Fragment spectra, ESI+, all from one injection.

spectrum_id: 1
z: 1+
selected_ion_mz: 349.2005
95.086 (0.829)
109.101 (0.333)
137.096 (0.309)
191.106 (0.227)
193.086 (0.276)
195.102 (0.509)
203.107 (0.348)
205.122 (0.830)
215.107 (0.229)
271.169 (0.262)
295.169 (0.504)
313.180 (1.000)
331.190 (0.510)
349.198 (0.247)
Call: Ion formula C20H29O5+; adduct and structure open. Eluted at 9.4 min.
Peak formulas, by exact mass: 349.198 precursor | 331.190 C20H27O4+ (H2O lost) | 313.180 C20H25O3+ (2 H2O lost) | 295.169 C20H23O2+ (3 H2O lost) | 271.169 C18H23O2+ (C2H6O3 lost) | 215.107 C14H15O2+ (C6H14O3 lost) | 205.122 C13H17O2+ (C7H12O3 lost) | 203.107 C13H15O2+ (C7H14O3 lost) | 195.102 C11H15O3+ (C9H14O2 lost) | 193.086 C11H13O3+ (C9H16O2 lost) | 191.106 C12H15O2+ (C8H14O3 lost) | 137.096 C9H13O+ | 109.101 C8H13+ | 95.086 C7H11+

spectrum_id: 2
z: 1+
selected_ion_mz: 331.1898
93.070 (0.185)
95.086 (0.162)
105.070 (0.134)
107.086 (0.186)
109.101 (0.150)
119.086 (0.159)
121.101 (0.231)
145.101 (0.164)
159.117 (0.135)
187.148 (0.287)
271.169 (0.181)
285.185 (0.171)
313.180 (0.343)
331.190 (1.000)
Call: Ion formula C20H27O4+; adduct and structure open. Eluted at 9.7 min.
Peak formulas, by exact mass: 331.190 precursor | 313.180 C20H25O3+ (H2O lost) | 285.185 C19H25O2+ (CH2O2 lost) | 271.169 C18H23O2+ (C2H4O2 lost) | 187.148 C14H19+ (C6H8O4 lost) | 159.117 C12H15+ (C8H12O4 lost) | 145.101 C11H13+ (C9H14O4 lost) | 121.101 C9H13+ | 119.086 C9H11+ | 109.101 C8H13+ | 107.086 C8H11+ | 105.070 C8H9+ | 95.086 C7H11+ | 93.070 C7H9+

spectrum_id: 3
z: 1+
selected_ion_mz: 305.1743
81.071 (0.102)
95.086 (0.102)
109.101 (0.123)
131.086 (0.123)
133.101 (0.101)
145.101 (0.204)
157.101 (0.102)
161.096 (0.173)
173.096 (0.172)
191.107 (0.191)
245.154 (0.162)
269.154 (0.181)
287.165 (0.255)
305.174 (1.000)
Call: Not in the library, but it fragments like parthenolide (C=C1C(=O)OC2C1CCC(C)=CCCC1(C)OC21) offset by +56.0262 = +C3H4O. Formula C18H24O4, [M+H]+. The formula is firmer than the structure. Eluted at 8.8 min.
Peak formulas, by exact mass: 305.174 precursor | 287.165 C18H23O3+ (H2O lost) | 269.154 C18H21O2+ (2 H2O lost) | 245.154 C16H21O2+ (C2H4O2 lost) | 191.107 C12H15O2+ (C6H10O2 lost) | 173.096 C12H13O+ (C6H12O3 lost) | 161.096 C11H13O+ (C7H12O3 lost) | 157.101 C12H13+ (C6H12O4 lost) | 145.101 C11H13+ (C7H12O4 lost) | 133.101 C10H13+ (C8H12O4 lost) | 131.086 C10H11+ (C8H14O4 lost) | 109.101 C8H13+ (C10H12O4 lost) | 95.086 C7H11+ | 81.071 C6H9+

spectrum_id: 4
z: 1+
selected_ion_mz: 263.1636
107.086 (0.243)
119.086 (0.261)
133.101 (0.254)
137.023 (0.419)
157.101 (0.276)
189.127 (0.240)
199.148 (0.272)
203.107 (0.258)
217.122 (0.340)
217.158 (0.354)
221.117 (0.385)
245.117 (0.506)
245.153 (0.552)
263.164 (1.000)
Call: Ion formula C16H23O3+; adduct and structure open. Eluted at 8.8 min.
Ranked candidates for C16H24O4 [M+H-H2O]+: CC1CCCC=CC2CC(O)CC2C(O)C=CC(=O)O1 (22%) | something else (78%)
Peak formulas, by exact mass: 263.164 precursor | 245.153 C16H21O2+ (H2O lost) | 221.117 C13H17O3+ (C3H6 lost) | 217.158 C15H21O+ (CH2O2 lost) | 217.122 C14H17O2+ (C2H6O lost) | 203.107 C13H15O2+ (C3H8O lost) | 199.148 C15H19+ (CH2O2 + H2O lost) | 189.127 C13H17O+ (C3H6O2 lost) | 157.101 C12H13+ (C4H10O3 lost) | 137.023 C7H5O3+ (C9H18 lost) | 133.101 C10H13+ (C6H10O3 lost) | 119.086 C9H11+ (C7H12O3 lost) | 107.086 C8H11+ (C8H12O3 lost)

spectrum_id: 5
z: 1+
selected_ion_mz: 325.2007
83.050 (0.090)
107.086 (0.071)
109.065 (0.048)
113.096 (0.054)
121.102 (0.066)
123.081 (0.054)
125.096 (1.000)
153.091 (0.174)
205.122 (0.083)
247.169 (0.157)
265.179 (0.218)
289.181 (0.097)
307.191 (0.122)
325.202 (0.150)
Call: Ion formula C18H29O5+; adduct and structure open. Eluted at 8.8 min.
Peak formulas, by exact mass: 325.202 precursor | 307.191 C18H27O4+ (H2O lost) | 289.181 C18H25O3+ (2 H2O lost) | 247.169 C16H23O2+ (C2H6O3 lost) | 205.122 C13H17O2+ (C5H12O3 lost) | 153.091 C9H13O2+ (C9H16O3 lost) | 125.096 C8H13O+ | 123.081 C8H11O+ | 121.102 C9H13+ | 113.096 C7H13O+ | 109.065 C7H9O+ | 107.086 C8H11+ | 83.050 C5H7O+

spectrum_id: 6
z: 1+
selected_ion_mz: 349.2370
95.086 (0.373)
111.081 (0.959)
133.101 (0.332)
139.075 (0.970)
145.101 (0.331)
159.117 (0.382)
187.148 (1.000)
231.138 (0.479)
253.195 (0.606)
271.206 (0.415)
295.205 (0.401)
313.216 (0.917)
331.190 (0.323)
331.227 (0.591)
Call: Ion C21H33O4+, likely [M+H]+ of C21H32O4; structure open. Eluted at 8.8 min.
Ranked candidates for C21H32O4 [M+H]+: Alfadolone, CC12CC(=O)C3C(CCC4CC(O)CCC43C)C1CCC2C(=O)CO (7%) | CC(=O)C1(O)CCC2C3CCC4CC(O)CCC4(C)C3C(=O)CC21C (4%) | something else (89%)
Peak formulas, by exact mass: 331.227 C21H31O3+ (H2O lost) | 313.216 C21H29O2+ (2 H2O lost) | 271.206 C19H27O+ (C2H6O3 lost) | 253.195 C19H25+ (C2H8O4 lost) | 231.138 C15H19O2+ (C6H14O2 lost) | 187.148 C14H19+ (C7H14O4 lost) | 159.117 C12H15+ (C9H18O4 lost) | 145.101 C11H13+ | 139.075 C8H11O2+ | 133.101 C10H13+ | 111.081 C7H11O+ | 95.086 C7H11+

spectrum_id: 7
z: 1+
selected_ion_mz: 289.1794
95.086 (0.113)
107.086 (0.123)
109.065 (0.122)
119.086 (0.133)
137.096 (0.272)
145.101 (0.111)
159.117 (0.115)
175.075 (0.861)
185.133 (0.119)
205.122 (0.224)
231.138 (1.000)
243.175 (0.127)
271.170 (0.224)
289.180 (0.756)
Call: Ion formula C18H25O3+; adduct and structure open. Eluted at 9.5 min.
Peak formulas, by exact mass: 289.180 precursor | 271.170 C18H23O2+ (H2O lost) | 243.175 C17H23O+ (CH2O2 lost) | 231.138 C15H19O2+ (C3H6O lost) | 205.122 C13H17O2+ (C5H8O lost) | 185.133 C14H17+ (C4H8O3 lost) | 175.075 C11H11O2+ (C7H14O lost) | 159.117 C12H15+ (C6H10O3 lost) | 145.101 C11H13+ (C7H12O3 lost) | 137.096 C9H13O+ (C9H12O2 lost) | 119.086 C9H11+ (C9H14O3 lost) | 109.065 C7H9O+ (C11H16O2 lost) | 107.086 C8H11+ (C10H14O3 lost) | 95.086 C7H11+ (C11H14O3 lost)

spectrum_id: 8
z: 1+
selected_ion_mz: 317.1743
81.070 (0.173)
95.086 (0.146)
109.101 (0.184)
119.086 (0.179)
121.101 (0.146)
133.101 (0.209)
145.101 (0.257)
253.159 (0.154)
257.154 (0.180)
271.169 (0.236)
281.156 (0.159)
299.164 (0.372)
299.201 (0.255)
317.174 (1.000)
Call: Ion formula C19H25O4+; adduct and structure open. Eluted at 8.9 min.
Peak formulas, by exact mass: 317.174 precursor | 299.164 C19H23O3+ (H2O lost) | 271.169 C18H23O2+ (CH2O2 lost) | 257.154 C17H21O2+ (C2H4O2 lost) | 253.159 C18H21O+ (CH2O2 + H2O lost) | 145.101 C11H13+ (C8H12O4 lost) | 133.101 C10H13+ (C9H12O4 lost) | 121.101 C9H13+ (C10H12O4 lost) | 119.086 C9H11+ (C10H14O4 lost) | 109.101 C8H13+ | 95.086 C7H11+ | 81.070 C6H9+

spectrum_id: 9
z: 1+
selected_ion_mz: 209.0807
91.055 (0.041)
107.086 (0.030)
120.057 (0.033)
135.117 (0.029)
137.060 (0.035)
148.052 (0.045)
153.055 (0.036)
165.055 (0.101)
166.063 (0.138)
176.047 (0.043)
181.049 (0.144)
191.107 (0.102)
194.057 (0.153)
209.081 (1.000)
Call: Ion formula C11H13O4+; adduct and structure open. Eluted at 9.7 min.
Peak formulas, by exact mass: 209.081 precursor | 194.057 C10H10O4+• | 181.049 C9H9O4+ (C2H4 lost) | 176.047 C10H8O3+• | 166.063 C9H10O3+• | 165.055 C9H9O3+ (C2H4O lost) | 153.055 C8H9O3+ (C3H4O lost) | 148.052 C9H8O2+• | 137.060 C8H9O2+ (C3H4O2 lost) | 120.057 C8H8O+• | 107.086 C8H11+ (C3H2O4 lost) | 91.055 C7H7+ (C4H6O4 lost)

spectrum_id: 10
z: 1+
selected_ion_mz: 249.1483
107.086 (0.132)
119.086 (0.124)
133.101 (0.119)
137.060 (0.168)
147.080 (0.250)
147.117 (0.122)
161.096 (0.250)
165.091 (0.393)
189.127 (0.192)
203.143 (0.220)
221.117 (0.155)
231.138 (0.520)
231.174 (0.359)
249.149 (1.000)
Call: Ion formula C15H21O3+; adduct and structure open. Eluted at 9.0 min.
Peak formulas, by exact mass: 249.149 precursor | 231.138 C15H19O2+ (H2O lost) | 203.143 C14H19O+ (CH2O2 lost) | 189.127 C13H17O+ (C2H4O2 lost) | 165.091 C10H13O2+ (C5H8O lost) | 161.096 C11H13O+ (C4H8O2 lost) | 147.117 C11H15+ (C4H6O3 lost) | 147.080 C10H11O+ (C5H10O2 lost) | 137.060 C8H9O2+ (C7H12O lost) | 133.101 C10H13+ (C5H8O3 lost) | 119.086 C9H11+ (C6H10O3 lost) | 107.086 C8H11+ (C7H10O3 lost)

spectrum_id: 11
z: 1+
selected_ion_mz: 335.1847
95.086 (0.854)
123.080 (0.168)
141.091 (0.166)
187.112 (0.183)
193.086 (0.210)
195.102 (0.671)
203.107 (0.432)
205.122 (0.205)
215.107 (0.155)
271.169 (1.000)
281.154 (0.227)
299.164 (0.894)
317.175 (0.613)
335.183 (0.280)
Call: Ion formula C19H27O5+; adduct and structure open. Eluted at 9.1 min.
Peak formulas, by exact mass: 335.183 precursor | 317.175 C19H25O4+ (H2O lost) | 299.164 C19H23O3+ (2 H2O lost) | 281.154 C19H21O2+ (3 H2O lost) | 271.169 C18H23O2+ (CH2O2 + H2O lost) | 215.107 C14H15O2+ (C5H12O3 lost) | 205.122 C13H17O2+ (C6H10O3 lost) | 203.107 C13H15O2+ (C6H12O3 lost) | 195.102 C11H15O3+ (C8H12O2 lost) | 193.086 C11H13O3+ (C8H14O2 lost) | 187.112 C13H15O+ (C6H12O4 lost) | 141.091 C8H13O2+ (C11H14O3 lost) | 123.080 C8H11O+ | 95.086 C7H11+

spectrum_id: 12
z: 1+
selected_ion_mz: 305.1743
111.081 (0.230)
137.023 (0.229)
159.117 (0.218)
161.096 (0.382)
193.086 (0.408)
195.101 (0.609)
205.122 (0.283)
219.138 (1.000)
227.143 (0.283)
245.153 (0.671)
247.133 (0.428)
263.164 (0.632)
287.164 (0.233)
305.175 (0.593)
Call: Ion formula C18H25O4+; adduct and structure open. Eluted at 9.1 min.
Peak formulas, by exact mass: 305.175 precursor | 287.164 C18H23O3+ (H2O lost) | 263.164 C16H23O3+ (C2H2O lost) | 247.133 C15H19O3+ (C3H6O lost) | 245.153 C16H21O2+ (C2H4O2 lost) | 227.143 C16H19O+ (C2H6O3 lost) | 219.138 C14H19O2+ (C4H6O2 lost) | 205.122 C13H17O2+ (C5H8O2 lost) | 195.101 C11H15O3+ (C7H10O lost) | 193.086 C11H13O3+ (C7H12O lost) | 161.096 C11H13O+ (C7H12O3 lost) | 159.117 C12H15+ (C6H10O4 lost) | 137.023 C7H5O3+ (C11H20O lost) | 111.081 C7H11O+ (C11H14O3 lost)

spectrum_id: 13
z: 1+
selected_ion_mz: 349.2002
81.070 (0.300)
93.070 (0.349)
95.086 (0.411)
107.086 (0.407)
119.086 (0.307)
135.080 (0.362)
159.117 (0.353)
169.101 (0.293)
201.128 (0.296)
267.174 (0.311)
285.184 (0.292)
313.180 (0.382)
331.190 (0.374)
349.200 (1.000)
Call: Ion formula C20H29O5+; adduct and structure open. Eluted at 9.0 min.
Peak formulas, by exact mass: 349.200 precursor | 331.190 C20H27O4+ (H2O lost) | 313.180 C20H25O3+ (2 H2O lost) | 267.174 C19H23O+ (CH6O4 lost) | 201.128 C14H17O+ (C6H12O4 lost) | 169.101 C13H13+ (C7H16O5 lost) | 159.117 C12H15+ (C8H14O5 lost) | 135.080 C9H11O+ | 119.086 C9H11+ | 107.086 C8H11+ | 95.086 C7H11+ | 93.070 C7H9+ | 81.070 C6H9+

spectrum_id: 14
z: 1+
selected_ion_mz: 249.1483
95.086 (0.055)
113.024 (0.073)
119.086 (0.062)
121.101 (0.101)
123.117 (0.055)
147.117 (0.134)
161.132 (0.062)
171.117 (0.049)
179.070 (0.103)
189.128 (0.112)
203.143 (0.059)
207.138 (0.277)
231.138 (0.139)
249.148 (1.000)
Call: Ion formula C15H21O3+; adduct and structure open. Eluted at 8.8 min.
Peak formulas, by exact mass: 249.148 precursor | 231.138 C15H19O2+ (H2O lost) | 207.138 C13H19O2+ (C2H2O lost) | 203.143 C14H19O+ (CH2O2 lost) | 189.128 C13H17O+ (C2H4O2 lost) | 179.070 C10H11O3+ (C5H10 lost) | 171.117 C13H15+ (C2H6O3 lost) | 161.132 C12H17+ (C3H4O3 lost) | 147.117 C11H15+ (C4H6O3 lost) | 123.117 C9H15+ (C6H6O3 lost) | 121.101 C9H13+ (C6H8O3 lost) | 119.086 C9H11+ (C6H10O3 lost) | 113.024 C5H5O3+ (C10H16 lost) | 95.086 C7H11+ (C8H10O3 lost)

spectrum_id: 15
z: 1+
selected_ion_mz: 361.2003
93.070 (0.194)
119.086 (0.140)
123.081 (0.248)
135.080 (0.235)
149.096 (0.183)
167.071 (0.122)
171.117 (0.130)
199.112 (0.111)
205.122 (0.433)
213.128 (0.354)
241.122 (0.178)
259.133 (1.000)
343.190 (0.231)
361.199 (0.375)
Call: Best ion formula, uncertain: C21H29O5+. Eluted at 9.1 min.
Peak formulas, by exact mass: 361.199 precursor | 259.133 C16H19O3+ (C5H10O2 lost) | 241.122 C16H17O2+ (C5H12O3 lost) | 213.128 C15H17O+ (C6H12O4 lost) | 205.122 C13H17O2+ (C8H12O3 lost) | 199.112 C14H15O+ (C7H14O4 lost) | 171.117 C13H15+ (C8H14O5 lost) | 167.071 C9H11O3+ (C12H18O2 lost) | 149.096 C10H13O+ | 135.080 C9H11O+ | 123.081 C8H11O+ | 119.086 C9H11+ | 93.070 C7H9+

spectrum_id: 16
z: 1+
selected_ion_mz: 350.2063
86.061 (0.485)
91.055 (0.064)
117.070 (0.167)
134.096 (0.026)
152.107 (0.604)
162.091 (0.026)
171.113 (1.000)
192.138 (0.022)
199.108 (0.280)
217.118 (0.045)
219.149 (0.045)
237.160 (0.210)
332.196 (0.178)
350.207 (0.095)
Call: Ion C18H28N3O4+, likely [M+H]+ of C18H27N3O4; structure open. Class: Carboxylic acids and derivatives. Eluted at 9.6 min.
Peak formulas, by exact mass: 350.207 precursor | 332.196 C18H26N3O3+ (H2O lost) | 237.160 C13H21N2O2+ (C5H7NO2 lost) | 219.149 C13H19N2O+ (C5H9NO3 lost) | 217.118 C9H17N2O4+ (C9H11N lost) | 199.108 C9H15N2O3+ (C9H13NO lost) | 171.113 C8H15N2O2+ (C10H13NO2 lost) | 152.107 C9H14NO+ (C9H14N2O3 lost) | 117.070 C9H9+ | 91.055 C7H7+ | 86.061 C4H8NO+

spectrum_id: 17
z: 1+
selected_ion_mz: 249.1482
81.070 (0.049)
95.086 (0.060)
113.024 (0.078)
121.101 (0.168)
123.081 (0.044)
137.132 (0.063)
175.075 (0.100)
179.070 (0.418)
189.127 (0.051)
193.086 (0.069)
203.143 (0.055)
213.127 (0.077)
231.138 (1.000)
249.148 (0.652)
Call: Ion C15H21O3+, likely [M+H]+ of C15H20O3; structure open. Eluted at 9.7 min.
Peak formulas, by exact mass: 249.148 precursor | 231.138 C15H19O2+ (H2O lost) | 213.127 C15H17O+ (2 H2O lost) | 203.143 C14H19O+ (CH2O2 lost) | 193.086 C11H13O3+ (C4H8 lost) | 189.127 C13H17O+ (C2H4O2 lost) | 179.070 C10H11O3+ (C5H10 lost) | 175.075 C11H11O2+ (C4H10O lost) | 137.132 C10H17+ (C5H4O3 lost) | 123.081 C8H11O+ (C7H10O2 lost) | 121.101 C9H13+ (C6H8O3 lost) | 113.024 C5H5O3+ (C10H16 lost) | 95.086 C7H11+ (C8H10O3 lost) | 81.070 C6H9+ (C9H12O3 lost)

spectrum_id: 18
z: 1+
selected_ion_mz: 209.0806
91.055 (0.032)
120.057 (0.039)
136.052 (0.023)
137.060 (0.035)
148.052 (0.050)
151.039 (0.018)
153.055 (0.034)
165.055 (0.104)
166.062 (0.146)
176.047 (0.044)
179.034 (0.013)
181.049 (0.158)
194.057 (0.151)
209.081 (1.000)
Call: Ion formula C11H13O4+; adduct and structure open. Eluted at 9.5 min.
Peak formulas, by exact mass: 209.081 precursor | 194.057 C10H10O4+• | 181.049 C9H9O4+ (C2H4 lost) | 179.034 C9H7O4+ (C2H6 lost) | 176.047 C10H8O3+• | 166.062 C9H10O3+• | 165.055 C9H9O3+ (C2H4O lost) | 153.055 C8H9O3+ (C3H4O lost) | 151.039 C8H7O3+ (C3H6O lost) | 148.052 C9H8O2+• | 137.060 C8H9O2+ (C3H4O2 lost) | 136.052 C8H8O2+• | 120.057 C8H8O+• | 91.055 C7H7+ (C4H6O4 lost)

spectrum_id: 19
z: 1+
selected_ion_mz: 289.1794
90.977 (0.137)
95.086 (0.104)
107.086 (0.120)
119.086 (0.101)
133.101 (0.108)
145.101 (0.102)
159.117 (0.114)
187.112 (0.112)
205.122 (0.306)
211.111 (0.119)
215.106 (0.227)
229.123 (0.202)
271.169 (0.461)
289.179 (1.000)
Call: Ion formula C18H25O3+; adduct and structure open. Eluted at 9.3 min.
Peak formulas, by exact mass: 289.179 precursor | 271.169 C18H23O2+ (H2O lost) | 229.123 C15H17O2+ (C3H8O lost) | 215.106 C14H15O2+ (C4H10O lost) | 211.111 C15H15O+ (C3H10O2 lost) | 205.122 C13H17O2+ (C5H8O lost) | 187.112 C13H15O+ (C5H10O2 lost) | 159.117 C12H15+ (C6H10O3 lost) | 145.101 C11H13+ (C7H12O3 lost) | 133.101 C10H13+ (C8H12O3 lost) | 119.086 C9H11+ (C9H14O3 lost) | 107.086 C8H11+ (C10H14O3 lost) | 95.086 C7H11+ (C11H14O3 lost)

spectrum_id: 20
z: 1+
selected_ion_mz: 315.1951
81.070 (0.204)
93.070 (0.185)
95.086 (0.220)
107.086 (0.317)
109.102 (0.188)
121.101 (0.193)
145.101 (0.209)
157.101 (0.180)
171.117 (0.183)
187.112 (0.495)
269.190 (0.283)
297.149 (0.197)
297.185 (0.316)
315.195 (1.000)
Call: Ion formula C20H27O3+; adduct and structure open. Eluted at 9.4 min.
Ranked candidates for C20H26O3 [M+H]+: 4-Oxoretinoic acid, CC(C=CC1=C(C)C(=O)CCC1(C)C)=CC=CC(C)=CC(=O)O (26%) | something else (74%)
Peak formulas, by exact mass: 315.195 precursor | 297.185 C20H25O2+ (H2O lost) | 269.190 C19H25O+ (CH2O2 lost) | 187.112 C13H15O+ (C7H12O2 lost) | 171.117 C13H15+ (C7H12O3 lost) | 157.101 C12H13+ (C8H14O3 lost) | 145.101 C11H13+ (C9H14O3 lost) | 121.101 C9H13+ (C11H14O3 lost) | 109.102 C8H13+ | 107.086 C8H11+ | 95.086 C7H11+ | 93.070 C7H9+ | 81.070 C6H9+

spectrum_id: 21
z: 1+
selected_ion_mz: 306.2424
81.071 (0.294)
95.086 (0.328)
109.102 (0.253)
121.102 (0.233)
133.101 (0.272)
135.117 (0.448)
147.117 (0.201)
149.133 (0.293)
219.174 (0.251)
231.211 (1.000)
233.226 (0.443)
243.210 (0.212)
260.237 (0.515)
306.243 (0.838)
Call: Ion formula C19H32NO2+; adduct and structure open. Eluted at 8.8 min.
Peak formulas, by exact mass: 306.243 precursor | 260.237 C18H30N+ (CH2O2 lost) | 243.210 C18H27+ (CH5NO2 lost) | 231.211 C17H27+ (C2H5NO2 lost) | 219.174 C15H23O+ (C4H9NO lost) | 149.133 C11H17+ (C8H15NO2 lost) | 147.117 C11H15+ (C8H17NO2 lost) | 135.117 C10H15+ (C9H17NO2 lost) | 133.101 C10H13+ (C9H19NO2 lost) | 121.102 C9H13+ (C10H19NO2 lost) | 109.102 C8H13+ (C11H19NO2 lost) | 95.086 C7H11+ | 81.071 C6H9+

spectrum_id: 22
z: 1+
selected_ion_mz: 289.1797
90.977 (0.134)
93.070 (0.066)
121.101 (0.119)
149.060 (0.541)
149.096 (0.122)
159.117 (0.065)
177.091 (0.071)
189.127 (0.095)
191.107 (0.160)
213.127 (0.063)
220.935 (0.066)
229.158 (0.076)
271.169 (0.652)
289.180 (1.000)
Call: Ion formula C18H25O3+; adduct and structure open. Eluted at 8.9 min.
Peak formulas, by exact mass: 289.180 precursor | 271.169 C18H23O2+ (H2O lost) | 191.107 C12H15O2+ (C6H10O lost) | 189.127 C13H17O+ (C5H8O2 lost) | 177.091 C11H13O2+ (C7H12O lost) | 159.117 C12H15+ (C6H10O3 lost) | 149.096 C10H13O+ (C8H12O2 lost) | 149.060 C9H9O2+ (C9H16O lost) | 121.101 C9H13+ (C9H12O3 lost) | 93.070 C7H9+ (C11H16O3 lost)

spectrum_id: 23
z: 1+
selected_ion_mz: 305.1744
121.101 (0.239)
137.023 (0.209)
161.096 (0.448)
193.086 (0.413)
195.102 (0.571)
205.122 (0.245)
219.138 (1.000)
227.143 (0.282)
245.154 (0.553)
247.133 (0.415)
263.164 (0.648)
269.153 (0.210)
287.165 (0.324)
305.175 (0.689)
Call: Ion formula C18H25O4+; adduct and structure open. Eluted at 9.0 min.
Peak formulas, by exact mass: 305.175 precursor | 287.165 C18H23O3+ (H2O lost) | 269.153 C18H21O2+ (2 H2O lost) | 263.164 C16H23O3+ (C2H2O lost) | 247.133 C15H19O3+ (C3H6O lost) | 245.154 C16H21O2+ (C2H4O2 lost) | 227.143 C16H19O+ (C2H6O3 lost) | 219.138 C14H19O2+ (C4H6O2 lost) | 205.122 C13H17O2+ (C5H8O2 lost) | 195.102 C11H15O3+ (C7H10O lost) | 193.086 C11H13O3+ (C7H12O lost) | 161.096 C11H13O+ (C7H12O3 lost) | 137.023 C7H5O3+ (C11H20O lost) | 121.101 C9H13+ (C9H12O4 lost)

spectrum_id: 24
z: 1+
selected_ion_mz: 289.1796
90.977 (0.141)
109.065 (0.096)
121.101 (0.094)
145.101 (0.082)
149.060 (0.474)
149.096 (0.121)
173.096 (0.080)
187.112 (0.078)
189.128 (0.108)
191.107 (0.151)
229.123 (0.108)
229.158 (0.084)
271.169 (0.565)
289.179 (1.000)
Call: Ion formula C18H25O3+; adduct and structure open. Eluted at 9.0 min.
Peak formulas, by exact mass: 289.179 precursor | 271.169 C18H23O2+ (H2O lost) | 229.123 C15H17O2+ (C3H8O lost) | 191.107 C12H15O2+ (C6H10O lost) | 189.128 C13H17O+ (C5H8O2 lost) | 187.112 C13H15O+ (C5H10O2 lost) | 173.096 C12H13O+ (C6H12O2 lost) | 149.096 C10H13O+ (C8H12O2 lost) | 149.060 C9H9O2+ (C9H16O lost) | 145.101 C11H13+ (C7H12O3 lost) | 121.101 C9H13+ (C9H12O3 lost) | 109.065 C7H9O+ (C11H16O2 lost)

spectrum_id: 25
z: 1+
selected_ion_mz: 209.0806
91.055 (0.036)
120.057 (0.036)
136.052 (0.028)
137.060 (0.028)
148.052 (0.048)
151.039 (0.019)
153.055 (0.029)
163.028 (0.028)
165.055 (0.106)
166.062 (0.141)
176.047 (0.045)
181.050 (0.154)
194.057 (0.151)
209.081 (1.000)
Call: Ion formula C11H13O4+; adduct and structure open. Eluted at 9.0 min.
Peak formulas, by exact mass: 209.081 precursor | 194.057 C10H10O4+• | 181.050 C9H9O4+ (C2H4 lost) | 176.047 C10H8O3+• | 166.062 C9H10O3+• | 165.055 C9H9O3+ (C2H4O lost) | 153.055 C8H9O3+ (C3H4O lost) | 151.039 C8H7O3+ (C3H6O lost) | 148.052 C9H8O2+• | 137.060 C8H9O2+ (C3H4O2 lost) | 136.052 C8H8O2+• | 120.057 C8H8O+• | 91.055 C7H7+ (C4H6O4 lost)

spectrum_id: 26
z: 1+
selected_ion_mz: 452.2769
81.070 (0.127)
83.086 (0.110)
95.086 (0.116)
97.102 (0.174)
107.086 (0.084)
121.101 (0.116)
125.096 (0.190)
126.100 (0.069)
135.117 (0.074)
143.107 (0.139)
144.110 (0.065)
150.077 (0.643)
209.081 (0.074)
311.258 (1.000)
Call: Lipid: LPE 16:1 (C21H42NO7P, [M+H]+). Eluted at 9.7 min.
Peak formulas, by exact mass: 311.258 C19H35O3+ (C2H8NO4P lost) | 209.081 C11H13O4+ | 143.107 C8H15O2+ | 135.117 C10H15+ | 125.096 C8H13O+ | 121.101 C9H13+ | 107.086 C8H11+ | 97.102 C7H13+ | 95.086 C7H11+ | 83.086 C6H11+ | 81.070 C6H9+

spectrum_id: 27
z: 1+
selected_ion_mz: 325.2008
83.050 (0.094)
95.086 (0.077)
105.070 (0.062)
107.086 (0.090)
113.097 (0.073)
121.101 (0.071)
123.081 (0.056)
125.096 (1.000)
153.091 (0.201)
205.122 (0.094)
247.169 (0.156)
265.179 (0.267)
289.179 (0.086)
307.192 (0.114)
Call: Ion formula C18H29O5+; adduct and structure open. Eluted at 9.0 min.
Peak formulas, by exact mass: 307.192 C18H27O4+ (H2O lost) | 247.169 C16H23O2+ (C2H6O3 lost) | 205.122 C13H17O2+ (C5H12O3 lost) | 153.091 C9H13O2+ (C9H16O3 lost) | 125.096 C8H13O+ | 123.081 C8H11O+ | 121.101 C9H13+ | 113.097 C7H13O+ | 107.086 C8H11+ | 105.070 C8H9+ | 95.086 C7H11+ | 83.050 C5H7O+

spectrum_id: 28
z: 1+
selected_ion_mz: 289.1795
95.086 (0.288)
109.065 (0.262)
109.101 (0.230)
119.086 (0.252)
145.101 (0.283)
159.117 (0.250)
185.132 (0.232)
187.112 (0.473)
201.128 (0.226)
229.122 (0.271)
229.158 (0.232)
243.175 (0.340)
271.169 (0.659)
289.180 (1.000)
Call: Ion formula C18H25O3+; adduct and structure open. Eluted at 9.7 min.
Ranked candidates for C18H24O3 [M+H]+: CC(=O)C=CC=C(C)C=CC1=C(C)C(=O)C(O)CC1(C)C (23%) | something else (77%)
Peak formulas, by exact mass: 289.180 precursor | 271.169 C18H23O2+ (H2O lost) | 243.175 C17H23O+ (CH2O2 lost) | 229.158 C16H21O+ (C2H4O2 lost) | 229.122 C15H17O2+ (C3H8O lost) | 201.128 C14H17O+ (C4H8O2 lost) | 187.112 C13H15O+ (C5H10O2 lost) | 185.132 C14H17+ (C4H8O3 lost) | 159.117 C12H15+ (C6H10O3 lost) | 145.101 C11H13+ (C7H12O3 lost) | 119.086 C9H11+ (C9H14O3 lost) | 109.101 C8H13+ (C10H12O3 lost) | 109.065 C7H9O+ (C11H16O2 lost) | 95.086 C7H11+ (C11H14O3 lost)

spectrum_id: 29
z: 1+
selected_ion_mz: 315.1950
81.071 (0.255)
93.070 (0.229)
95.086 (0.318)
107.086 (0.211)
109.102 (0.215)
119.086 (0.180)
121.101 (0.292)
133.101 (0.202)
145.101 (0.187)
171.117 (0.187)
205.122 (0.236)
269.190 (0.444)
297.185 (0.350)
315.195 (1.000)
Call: Ion formula C20H27O3+; adduct and structure open. Eluted at 9.6 min.
Peak formulas, by exact mass: 315.195 precursor | 297.185 C20H25O2+ (H2O lost) | 269.190 C19H25O+ (CH2O2 lost) | 205.122 C13H17O2+ (C7H10O lost) | 171.117 C13H15+ (C7H12O3 lost) | 145.101 C11H13+ (C9H14O3 lost) | 133.101 C10H13+ (C10H14O3 lost) | 121.101 C9H13+ (C11H14O3 lost) | 119.086 C9H11+ (C11H16O3 lost) | 109.102 C8H13+ | 107.086 C8H11+ | 95.086 C7H11+ | 93.070 C7H9+ | 81.071 C6H9+

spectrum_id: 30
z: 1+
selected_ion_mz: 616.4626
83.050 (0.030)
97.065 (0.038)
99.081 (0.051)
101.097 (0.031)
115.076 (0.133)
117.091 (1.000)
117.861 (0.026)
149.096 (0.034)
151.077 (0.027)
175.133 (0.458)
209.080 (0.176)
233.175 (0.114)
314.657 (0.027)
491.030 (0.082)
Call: [M+NH4]+ of C30H62O11: PPG (10), CC(O)COC(C)COC(C)COC(C)COC(C)COC(C)COC(C)COC(C)COC(C)COC(C)CO, or an isomer much like it. Class: Organooxygen compounds. Eluted at 9.0 min.
Ranked candidates for C30H62O11 [M+NH4]+: PPG (10), CC(O)COC(C)COC(C)COC(C)COC(C)COC(C)COC(C)COC(C)COC(C)COC(C)CO (46%) | CC(O)COC(C)COC(C)COC(C)COC(C)COCC(C)OCC(C)OCC(C)OCC(C)OCC(C)O (10%) | something else (44%)
Peak formulas, by exact mass: 233.175 C12H25O4+ | 175.133 C9H19O3+ | 117.091 C6H13O2+ | 115.076 C6H11O2+ | 99.081 C6H11O+

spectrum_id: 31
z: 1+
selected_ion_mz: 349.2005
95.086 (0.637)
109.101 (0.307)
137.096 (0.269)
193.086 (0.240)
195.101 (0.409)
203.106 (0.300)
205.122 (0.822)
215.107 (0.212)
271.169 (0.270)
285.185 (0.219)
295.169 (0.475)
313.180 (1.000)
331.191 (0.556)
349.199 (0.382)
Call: Ion formula C20H29O5+; adduct and structure open. Eluted at 9.5 min.
Peak formulas, by exact mass: 349.199 precursor | 331.191 C20H27O4+ (H2O lost) | 313.180 C20H25O3+ (2 H2O lost) | 295.169 C20H23O2+ (3 H2O lost) | 285.185 C19H25O2+ (CH2O2 + H2O lost) | 271.169 C18H23O2+ (C2H6O3 lost) | 215.107 C14H15O2+ (C6H14O3 lost) | 205.122 C13H17O2+ (C7H12O3 lost) | 203.106 C13H15O2+ (C7H14O3 lost) | 195.101 C11H15O3+ (C9H14O2 lost) | 193.086 C11H13O3+ (C9H16O2 lost) | 137.096 C9H13O+ | 109.101 C8H13+ | 95.086 C7H11+

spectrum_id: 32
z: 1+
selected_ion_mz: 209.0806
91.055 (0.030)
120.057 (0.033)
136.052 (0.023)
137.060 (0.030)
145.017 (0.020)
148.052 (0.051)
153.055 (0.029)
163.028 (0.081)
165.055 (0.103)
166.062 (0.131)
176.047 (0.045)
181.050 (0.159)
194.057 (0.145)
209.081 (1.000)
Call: Ion formula C11H13O4+; adduct and structure open. Eluted at 9.1 min.
Peak formulas, by exact mass: 209.081 precursor | 194.057 C10H10O4+• | 181.050 C9H9O4+ (C2H4 lost) | 176.047 C10H8O3+• | 166.062 C9H10O3+• | 165.055 C9H9O3+ (C2H4O lost) | 153.055 C8H9O3+ (C3H4O lost) | 148.052 C9H8O2+• | 137.060 C8H9O2+ (C3H4O2 lost) | 136.052 C8H8O2+• | 120.057 C8H8O+• | 91.055 C7H7+ (C4H6O4 lost)

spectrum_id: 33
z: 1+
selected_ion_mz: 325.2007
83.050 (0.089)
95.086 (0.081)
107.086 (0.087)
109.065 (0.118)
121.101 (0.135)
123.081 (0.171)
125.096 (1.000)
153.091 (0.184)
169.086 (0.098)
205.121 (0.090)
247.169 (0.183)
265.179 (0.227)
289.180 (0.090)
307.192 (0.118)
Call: Ion formula C18H29O5+; adduct and structure open. Eluted at 8.9 min.
Peak formulas, by exact mass: 289.180 C18H25O3+ (2 H2O lost) | 169.086 C9H13O3+ (C9H16O2 lost) | 153.091 C9H13O2+ (C9H16O3 lost) | 125.096 C8H13O+ | 123.081 C8H11O+ | 121.101 C9H13+ | 109.065 C7H9O+ | 107.086 C8H11+ | 95.086 C7H11+ | 83.050 C5H7O+

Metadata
Source given for the study: environmental samples
Acquired on: Q Exactive
Preparation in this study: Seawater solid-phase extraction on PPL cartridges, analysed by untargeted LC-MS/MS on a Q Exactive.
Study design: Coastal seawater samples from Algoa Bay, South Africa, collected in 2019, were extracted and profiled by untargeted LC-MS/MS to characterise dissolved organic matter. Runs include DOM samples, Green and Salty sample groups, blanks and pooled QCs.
Material: coastal sea water DOM
Extract: PPL solid-phase extraction
Data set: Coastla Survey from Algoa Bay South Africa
